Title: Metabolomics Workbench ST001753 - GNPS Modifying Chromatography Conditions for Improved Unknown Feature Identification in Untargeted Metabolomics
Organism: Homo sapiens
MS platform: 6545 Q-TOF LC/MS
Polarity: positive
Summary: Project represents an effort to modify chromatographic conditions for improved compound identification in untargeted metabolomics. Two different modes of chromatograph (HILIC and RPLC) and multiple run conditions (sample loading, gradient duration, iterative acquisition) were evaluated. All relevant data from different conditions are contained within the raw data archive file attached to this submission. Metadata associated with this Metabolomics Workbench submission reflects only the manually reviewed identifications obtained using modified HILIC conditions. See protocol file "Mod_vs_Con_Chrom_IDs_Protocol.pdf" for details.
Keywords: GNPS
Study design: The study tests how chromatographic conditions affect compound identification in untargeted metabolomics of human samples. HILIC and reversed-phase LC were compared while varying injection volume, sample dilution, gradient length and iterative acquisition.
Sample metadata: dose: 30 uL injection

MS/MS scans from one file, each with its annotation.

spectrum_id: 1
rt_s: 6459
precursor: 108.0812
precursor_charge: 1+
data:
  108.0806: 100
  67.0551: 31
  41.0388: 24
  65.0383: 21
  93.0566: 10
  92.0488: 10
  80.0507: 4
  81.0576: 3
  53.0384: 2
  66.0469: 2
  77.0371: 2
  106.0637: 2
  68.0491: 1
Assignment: The precursor loses C2H3N (acetonitrile) to 67.0551. [M+H]+ of 2,6-Dimethylpyridine (C7H9N); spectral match. Cc1cccc(C)n1

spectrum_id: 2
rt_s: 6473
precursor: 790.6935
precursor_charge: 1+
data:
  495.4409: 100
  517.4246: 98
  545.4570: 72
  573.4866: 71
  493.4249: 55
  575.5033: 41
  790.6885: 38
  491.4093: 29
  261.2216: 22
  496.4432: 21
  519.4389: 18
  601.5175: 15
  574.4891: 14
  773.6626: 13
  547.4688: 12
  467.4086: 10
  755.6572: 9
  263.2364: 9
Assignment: Assigned ions: 573.4866 C37H65O4+, 545.4570 C35H61O4+, 517.4246 C33H57O4+, 495.4409 C31H59O4+. Level 3: TG 46:3 | C49H88O6 | [M+NH4]+.

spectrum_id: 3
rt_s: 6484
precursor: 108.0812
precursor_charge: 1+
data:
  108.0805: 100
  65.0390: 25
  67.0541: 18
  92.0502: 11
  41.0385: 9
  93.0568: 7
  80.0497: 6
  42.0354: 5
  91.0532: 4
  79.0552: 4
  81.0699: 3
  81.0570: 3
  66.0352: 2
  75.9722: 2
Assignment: Peaks explained: 67.0541 C5H7+, 65.0390 C5H5+. 2,6-Dimethylpyridine, C7H9N, [M+H]+, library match (level 2). SMILES Cc1cccc(C)n1

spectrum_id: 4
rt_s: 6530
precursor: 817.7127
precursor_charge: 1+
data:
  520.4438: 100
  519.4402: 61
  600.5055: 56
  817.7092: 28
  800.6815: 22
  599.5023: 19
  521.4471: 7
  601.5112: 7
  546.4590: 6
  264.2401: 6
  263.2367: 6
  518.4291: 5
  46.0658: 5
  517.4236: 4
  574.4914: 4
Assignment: Unassigned.

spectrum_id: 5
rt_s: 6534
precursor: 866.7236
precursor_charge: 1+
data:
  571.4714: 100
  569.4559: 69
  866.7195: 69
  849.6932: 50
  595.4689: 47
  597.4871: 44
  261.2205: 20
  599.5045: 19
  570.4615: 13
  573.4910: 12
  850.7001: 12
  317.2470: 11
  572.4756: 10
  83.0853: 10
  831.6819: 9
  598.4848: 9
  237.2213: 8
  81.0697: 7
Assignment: Fragment formulas: 849.6932 C55H93O6+, 571.4714 C37H63O4+, 569.4559 C37H61O4+. triacylglycerol; TG 52:7; C55H92O6; [M+NH4]+. Sum composition; the individual chains are not resolved.

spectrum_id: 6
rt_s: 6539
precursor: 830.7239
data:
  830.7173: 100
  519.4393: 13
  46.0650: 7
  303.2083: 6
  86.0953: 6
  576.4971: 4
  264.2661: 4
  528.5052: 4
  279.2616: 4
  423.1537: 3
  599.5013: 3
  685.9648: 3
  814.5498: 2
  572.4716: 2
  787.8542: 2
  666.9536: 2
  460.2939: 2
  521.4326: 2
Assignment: Unassigned.

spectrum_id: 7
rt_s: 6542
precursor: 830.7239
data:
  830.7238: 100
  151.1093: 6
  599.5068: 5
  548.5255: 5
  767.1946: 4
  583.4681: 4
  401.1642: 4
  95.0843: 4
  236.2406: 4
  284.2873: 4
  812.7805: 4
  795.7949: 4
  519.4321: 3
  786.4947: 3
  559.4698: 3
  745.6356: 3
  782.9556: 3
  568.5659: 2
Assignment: Unknown.

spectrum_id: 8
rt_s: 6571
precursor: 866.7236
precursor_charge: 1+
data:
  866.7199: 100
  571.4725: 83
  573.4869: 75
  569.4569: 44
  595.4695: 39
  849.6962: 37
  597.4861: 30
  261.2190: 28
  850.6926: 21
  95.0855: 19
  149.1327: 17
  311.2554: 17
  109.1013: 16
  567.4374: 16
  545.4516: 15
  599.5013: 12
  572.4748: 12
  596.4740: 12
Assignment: Main product ions: 573.4869 C37H65O4+, 571.4725 C37H63O4+. Ion formula C55H96NO6+; adduct and structure open. Class: Glycerolipids.

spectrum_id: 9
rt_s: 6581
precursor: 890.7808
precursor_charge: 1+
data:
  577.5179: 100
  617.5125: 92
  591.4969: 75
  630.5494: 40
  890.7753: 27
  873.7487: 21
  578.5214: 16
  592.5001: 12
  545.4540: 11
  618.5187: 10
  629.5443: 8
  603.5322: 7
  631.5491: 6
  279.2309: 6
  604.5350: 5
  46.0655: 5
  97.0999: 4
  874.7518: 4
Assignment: Assigned ions: 631.5491 C37H75O7+, 617.5125 C39H69O5+, 603.5322 C39H71O4+, 591.4969 C37H67O5+, 577.5179 C37H69O4+, 545.4540 C35H61O4+. C55H104NO7+; most likely C55H100O7 as [M+NH4]+. No structure assigned.

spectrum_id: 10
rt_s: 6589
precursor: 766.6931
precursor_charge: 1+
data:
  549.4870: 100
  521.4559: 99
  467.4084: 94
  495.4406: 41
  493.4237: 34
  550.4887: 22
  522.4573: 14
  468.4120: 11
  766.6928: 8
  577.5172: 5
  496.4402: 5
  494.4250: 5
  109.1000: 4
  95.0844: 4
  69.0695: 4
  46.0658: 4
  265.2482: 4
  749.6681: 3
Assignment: Fragments: 549.4870 C35H65O4+, 521.4559 C33H61O4+, 467.4084 C29H55O4+. Level 3: TG 44:1 | C47H88O6 | [M+NH4]+.

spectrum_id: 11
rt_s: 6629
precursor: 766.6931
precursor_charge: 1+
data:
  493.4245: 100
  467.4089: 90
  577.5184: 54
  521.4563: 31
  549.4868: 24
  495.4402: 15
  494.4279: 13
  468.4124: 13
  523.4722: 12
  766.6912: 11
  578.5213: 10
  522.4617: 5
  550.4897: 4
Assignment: Main product ions: 493.4245 C31H57O4+, 467.4089 C29H55O4+. Lipid: TG 44:1 (C47H88O6, [M+NH4]+). Only the total of carbons and double bonds is known.

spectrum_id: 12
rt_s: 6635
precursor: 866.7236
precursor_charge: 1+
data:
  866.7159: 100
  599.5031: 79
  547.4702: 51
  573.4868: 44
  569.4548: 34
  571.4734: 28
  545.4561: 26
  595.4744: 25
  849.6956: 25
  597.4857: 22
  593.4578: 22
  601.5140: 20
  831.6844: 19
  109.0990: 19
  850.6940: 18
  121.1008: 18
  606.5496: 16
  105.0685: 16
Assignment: Fragment formulas: 599.5031 C39H67O4+, 547.4702 C35H63O4+. Formula only (level 4): ion C55H96NO6+; adduct uncertain.

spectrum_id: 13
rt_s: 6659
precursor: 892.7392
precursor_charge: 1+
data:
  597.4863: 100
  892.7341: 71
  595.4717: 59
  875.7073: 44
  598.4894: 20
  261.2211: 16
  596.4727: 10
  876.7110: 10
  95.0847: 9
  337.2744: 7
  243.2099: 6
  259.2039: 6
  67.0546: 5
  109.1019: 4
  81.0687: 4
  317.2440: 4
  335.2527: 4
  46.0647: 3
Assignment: Fragment formulas: 597.4863 C39H65O4+, 595.4717 C39H63O4+, 261.2211 C18H29O+, 95.0847 C7H11+. [M+NH4]+ of TG 54:8, C57H94O6 (rule-based lipid annotation).

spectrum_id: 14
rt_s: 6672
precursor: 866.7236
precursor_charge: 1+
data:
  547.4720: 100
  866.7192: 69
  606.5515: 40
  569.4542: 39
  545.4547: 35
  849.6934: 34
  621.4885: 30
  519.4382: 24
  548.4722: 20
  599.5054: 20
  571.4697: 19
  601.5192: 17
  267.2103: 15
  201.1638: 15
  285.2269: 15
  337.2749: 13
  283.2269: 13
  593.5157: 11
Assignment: Fragments: 569.4542 C37H61O4+, 547.4720 C35H63O4+. Level 3: TG 52:7 | C55H92O6 | [M+NH4]+.

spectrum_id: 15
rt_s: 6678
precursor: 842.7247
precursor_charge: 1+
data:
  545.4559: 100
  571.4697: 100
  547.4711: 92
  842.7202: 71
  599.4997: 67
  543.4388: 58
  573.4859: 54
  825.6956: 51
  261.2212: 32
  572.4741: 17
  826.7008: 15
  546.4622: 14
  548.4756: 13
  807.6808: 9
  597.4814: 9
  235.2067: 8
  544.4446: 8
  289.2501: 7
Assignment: Fragments: 571.4697 C37H63O4+, 547.4711 C35H63O4+, 545.4559 C35H61O4+. Lipid: TG 50:5 (C53H92O6, [M+NH4]+).

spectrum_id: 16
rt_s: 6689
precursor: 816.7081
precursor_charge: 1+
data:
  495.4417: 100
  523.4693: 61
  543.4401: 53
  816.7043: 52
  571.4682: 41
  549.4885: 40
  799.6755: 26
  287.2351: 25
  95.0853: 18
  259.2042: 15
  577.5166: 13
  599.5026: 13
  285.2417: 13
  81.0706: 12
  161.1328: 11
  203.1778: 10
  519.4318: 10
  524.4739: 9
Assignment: Assigned ions: 599.5026 C39H67O4+, 577.5166 C37H69O4+, 549.4885 C35H65O4+, 543.4401 C35H59O4+, 495.4417 C31H59O4+, 95.0853 C7H11+. triacylglycerol; TG 48:4; C51H90O6; [M+NH4]+.

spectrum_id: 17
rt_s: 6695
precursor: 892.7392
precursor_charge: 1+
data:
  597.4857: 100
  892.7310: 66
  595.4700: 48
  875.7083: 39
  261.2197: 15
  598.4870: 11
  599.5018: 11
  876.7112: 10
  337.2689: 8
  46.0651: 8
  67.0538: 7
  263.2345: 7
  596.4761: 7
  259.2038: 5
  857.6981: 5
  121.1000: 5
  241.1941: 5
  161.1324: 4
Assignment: Assigned ions: 875.7083 C57H95O6+, 599.5018 C39H67O4+, 597.4857 C39H65O4+, 595.4700 C39H63O4+, 67.0538 C5H7+, 46.0651 C2H8N+. [M+NH4]+ of TG 54:8, C57H94O6 (rule-based lipid annotation).

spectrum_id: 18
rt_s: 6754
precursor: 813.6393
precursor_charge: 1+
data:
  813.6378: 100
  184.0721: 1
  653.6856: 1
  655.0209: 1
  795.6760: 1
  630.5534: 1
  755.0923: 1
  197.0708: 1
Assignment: No confident match or formula.

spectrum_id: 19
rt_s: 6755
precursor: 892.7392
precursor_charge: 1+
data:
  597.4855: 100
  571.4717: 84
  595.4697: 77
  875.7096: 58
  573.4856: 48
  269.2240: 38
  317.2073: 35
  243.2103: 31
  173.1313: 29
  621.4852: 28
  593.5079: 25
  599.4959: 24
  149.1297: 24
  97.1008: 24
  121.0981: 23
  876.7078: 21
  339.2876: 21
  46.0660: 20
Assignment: Fragments: 875.7096 C57H95O6+, 597.4855 C39H65O4+, 595.4697 C39H63O4+, 573.4856 C37H65O4+, 571.4717 C37H63O4+, 243.2103 C18H27+. Ion formula C57H98NO6+; adduct and structure open.

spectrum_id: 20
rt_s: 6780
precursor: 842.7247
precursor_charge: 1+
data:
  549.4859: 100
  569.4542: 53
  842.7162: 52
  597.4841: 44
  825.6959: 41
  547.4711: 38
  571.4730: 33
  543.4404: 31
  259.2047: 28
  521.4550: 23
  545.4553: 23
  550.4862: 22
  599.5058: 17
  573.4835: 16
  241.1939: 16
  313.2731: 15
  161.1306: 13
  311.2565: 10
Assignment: Main product ions: 825.6959 C53H93O6+, 571.4730 C37H63O4+, 569.4542 C37H61O4+, 549.4859 C35H65O4+, 547.4711 C35H63O4+, 543.4404 C35H59O4+. Lipid: TG 50:5 (C53H92O6, [M+NH4]+).

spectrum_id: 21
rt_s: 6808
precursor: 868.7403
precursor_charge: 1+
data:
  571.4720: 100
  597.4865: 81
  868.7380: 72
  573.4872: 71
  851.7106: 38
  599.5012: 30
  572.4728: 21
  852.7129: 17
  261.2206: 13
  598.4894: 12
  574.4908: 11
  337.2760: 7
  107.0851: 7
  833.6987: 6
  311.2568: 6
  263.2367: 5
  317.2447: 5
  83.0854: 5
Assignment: Fragment formulas: 851.7106 C55H95O6+, 597.4865 C39H65O4+, 573.4872 C37H65O4+, 571.4720 C37H63O4+. [M+NH4]+ of TG 52:6, C55H94O6 (rule-based lipid annotation).

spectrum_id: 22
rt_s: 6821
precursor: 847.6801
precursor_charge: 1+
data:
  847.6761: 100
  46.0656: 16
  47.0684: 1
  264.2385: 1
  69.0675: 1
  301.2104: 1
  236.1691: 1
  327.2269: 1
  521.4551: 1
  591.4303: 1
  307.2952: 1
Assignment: No confident match or formula.

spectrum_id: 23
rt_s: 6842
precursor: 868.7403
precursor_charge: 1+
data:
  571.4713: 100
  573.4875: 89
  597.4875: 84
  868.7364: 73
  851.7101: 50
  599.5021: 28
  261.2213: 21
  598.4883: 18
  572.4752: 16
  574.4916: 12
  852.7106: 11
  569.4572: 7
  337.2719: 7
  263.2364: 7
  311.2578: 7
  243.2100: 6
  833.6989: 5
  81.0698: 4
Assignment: Fragment formulas: 573.4875 C37H65O4+, 571.4713 C37H63O4+. Level 3: TG 52:6 | C55H94O6 | [M+NH4]+. Only the total of carbons and double bonds is known.

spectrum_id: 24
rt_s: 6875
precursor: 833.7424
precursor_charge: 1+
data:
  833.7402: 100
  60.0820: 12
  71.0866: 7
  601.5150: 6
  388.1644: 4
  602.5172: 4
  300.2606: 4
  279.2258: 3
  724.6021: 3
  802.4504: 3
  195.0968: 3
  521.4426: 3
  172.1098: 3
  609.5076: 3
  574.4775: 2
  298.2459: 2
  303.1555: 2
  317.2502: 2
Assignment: Not annotated.

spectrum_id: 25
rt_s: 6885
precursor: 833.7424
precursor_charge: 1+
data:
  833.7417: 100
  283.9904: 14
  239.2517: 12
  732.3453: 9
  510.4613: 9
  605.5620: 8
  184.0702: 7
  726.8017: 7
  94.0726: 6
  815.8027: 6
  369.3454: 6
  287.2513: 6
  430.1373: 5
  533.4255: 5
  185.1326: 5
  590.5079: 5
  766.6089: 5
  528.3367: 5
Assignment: Unassigned.

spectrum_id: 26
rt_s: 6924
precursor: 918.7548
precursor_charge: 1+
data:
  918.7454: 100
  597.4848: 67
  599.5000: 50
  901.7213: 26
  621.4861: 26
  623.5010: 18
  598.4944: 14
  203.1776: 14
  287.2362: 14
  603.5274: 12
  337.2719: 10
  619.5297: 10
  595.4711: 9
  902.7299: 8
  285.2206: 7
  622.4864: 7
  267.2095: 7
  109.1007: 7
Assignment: Peaks explained: 623.5010 C41H67O4+, 621.4861 C41H65O4+, 619.5297 C39H71O5+, 595.4711 C39H63O4+, 287.2362 C20H31O+, 285.2206 C20H29O+. [M+NH4]+ of TG 56:9, C59H96O6 (rule-based lipid annotation).

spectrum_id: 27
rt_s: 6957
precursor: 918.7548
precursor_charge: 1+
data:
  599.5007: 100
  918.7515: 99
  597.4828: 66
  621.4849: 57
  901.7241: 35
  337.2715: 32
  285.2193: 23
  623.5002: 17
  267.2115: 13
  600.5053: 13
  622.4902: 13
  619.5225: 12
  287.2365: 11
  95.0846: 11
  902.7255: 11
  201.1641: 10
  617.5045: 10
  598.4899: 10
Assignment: Assigned ions: 901.7241 C59H97O6+, 621.4849 C41H65O4+, 599.5007 C39H67O4+, 287.2365 C20H31O+. [M+NH4]+ of TG 56:9, C59H96O6 (rule-based lipid annotation).

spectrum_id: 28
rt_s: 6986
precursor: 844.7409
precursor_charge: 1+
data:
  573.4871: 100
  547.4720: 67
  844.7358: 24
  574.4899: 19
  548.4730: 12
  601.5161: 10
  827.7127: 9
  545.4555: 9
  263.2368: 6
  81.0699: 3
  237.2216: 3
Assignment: Main product ions: 827.7127 C53H95O6+, 573.4871 C37H65O4+, 547.4720 C35H63O4+, 545.4555 C35H61O4+, 263.2368 C18H31O+. [M+NH4]+ of TG 50:4, C53H94O6 (rule-based lipid annotation).

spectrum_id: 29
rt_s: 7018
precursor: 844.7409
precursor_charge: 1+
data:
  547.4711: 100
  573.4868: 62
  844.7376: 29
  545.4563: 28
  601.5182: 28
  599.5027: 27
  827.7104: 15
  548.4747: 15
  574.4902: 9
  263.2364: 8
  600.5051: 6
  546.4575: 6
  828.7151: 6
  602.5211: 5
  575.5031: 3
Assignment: Level 3: TG 50:4 | C53H94O6 | [M+NH4]+.
